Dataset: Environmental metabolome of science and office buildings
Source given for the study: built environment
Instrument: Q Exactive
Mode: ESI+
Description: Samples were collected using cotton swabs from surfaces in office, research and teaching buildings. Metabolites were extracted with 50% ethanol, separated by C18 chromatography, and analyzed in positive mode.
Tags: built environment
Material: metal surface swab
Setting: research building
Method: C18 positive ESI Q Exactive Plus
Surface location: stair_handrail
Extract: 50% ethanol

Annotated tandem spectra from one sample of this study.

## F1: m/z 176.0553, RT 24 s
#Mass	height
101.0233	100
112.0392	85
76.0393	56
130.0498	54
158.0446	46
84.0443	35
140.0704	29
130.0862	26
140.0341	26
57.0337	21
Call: The ion is C6H10NO5+.
Assigned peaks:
- 57.0337 C3H5O+
- 76.0393 C2H6NO2+
- 84.0443 C4H6NO+ loss of C2H4O4
- 101.0233 C4H5O3+ loss of C2H5NO2
- 112.0392 C5H6NO2+ loss of CH2O2 + H2O
- 130.0498 C5H8NO3+ loss of CH2O2
- 140.0341 C6H6NO3+ loss of 2 H2O
- 158.0446 C6H8NO4+ loss of H2O

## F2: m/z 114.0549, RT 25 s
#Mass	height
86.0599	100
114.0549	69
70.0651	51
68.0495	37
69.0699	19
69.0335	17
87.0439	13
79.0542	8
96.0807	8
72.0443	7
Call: The ion is C5H8NO2+.
Assigned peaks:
- 68.0495 C4H6N+ loss of CH2O2
- 69.0335 C4H5O+ loss of CH3NO
- 70.0651 C4H8N+ loss of CO2
- 72.0443 C3H6NO+ loss of C2H2O
- 86.0599 C4H8NO+ loss of CO
- 87.0439 C4H7O2+ loss of HCN
- 114.0549 C5H8NO2+ (precursor)

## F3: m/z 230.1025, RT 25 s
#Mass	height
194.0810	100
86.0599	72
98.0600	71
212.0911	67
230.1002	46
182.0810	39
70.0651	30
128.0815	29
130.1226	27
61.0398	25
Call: The ion is C10H16NO5+.
Assigned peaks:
- 70.0651 C4H8N+
- 86.0599 C4H8NO+
- 98.0600 C5H8NO+
- 130.1226 C7H16NO+ loss of C3O4
- 182.0810 C9H12NO3+ loss of CH4O2
- 194.0810 C10H12NO3+ loss of 2 H2O
- 212.0911 C10H14NO4+ loss of H2O
- 230.1002 C10H16NO5+ (precursor)

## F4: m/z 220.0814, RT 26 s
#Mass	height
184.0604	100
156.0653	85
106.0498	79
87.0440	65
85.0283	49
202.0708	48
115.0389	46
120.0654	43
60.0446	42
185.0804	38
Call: Ion C8H14NO6+, likely [M+H]+ of C8H13NO6; structure open.
Assigned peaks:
- 60.0446 C2H6NO+
- 85.0283 C4H5O2+
- 87.0440 C4H7O2+
- 106.0498 C3H8NO3+
- 115.0389 C5H7O3+
- 120.0654 C4H10NO3+
- 156.0653 C7H10NO3+ loss of CH2O2 + H2O
- 184.0604 C8H10NO4+ loss of 2 H2O
- 202.0708 C8H12NO5+ loss of H2O
Candidates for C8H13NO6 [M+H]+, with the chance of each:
- O=C(O)CCCC(=O)NC(CO)C(=O)O (in silico), p=0.19
- 2-(3-carboxypropanoylamino)-3-hydroxybutanoic acid, CC(O)C(NC(=O)CCC(=O)O)C(=O)O (in silico), p=0.03
- something else, p=0.78

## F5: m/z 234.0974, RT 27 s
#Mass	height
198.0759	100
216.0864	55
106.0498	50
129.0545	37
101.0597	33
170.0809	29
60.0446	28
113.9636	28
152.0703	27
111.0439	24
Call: Ion C9H16NO6+, likely [M+H]+ of C9H15NO6; structure open.
Assigned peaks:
- 60.0446 C2H6NO+
- 101.0597 C5H9O2+
- 106.0498 C3H8NO3+
- 111.0439 C6H7O2+
- 129.0545 C6H9O3+
- 152.0703 C8H10NO2+ loss of CH6O4
- 170.0809 C8H12NO3+ loss of CH2O2 + H2O
- 198.0759 C9H12NO4+ loss of 2 H2O
- 216.0864 C9H14NO5+ loss of H2O
Candidates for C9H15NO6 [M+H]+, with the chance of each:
- 6-[[(1S)-1-carboxy-2-hydroxyethyl]amino]-6-oxohexanoic acid, O=C(O)CCCCC(=O)NC(CO)C(=O)O (in silico), p=0.13
- something else, p=0.87
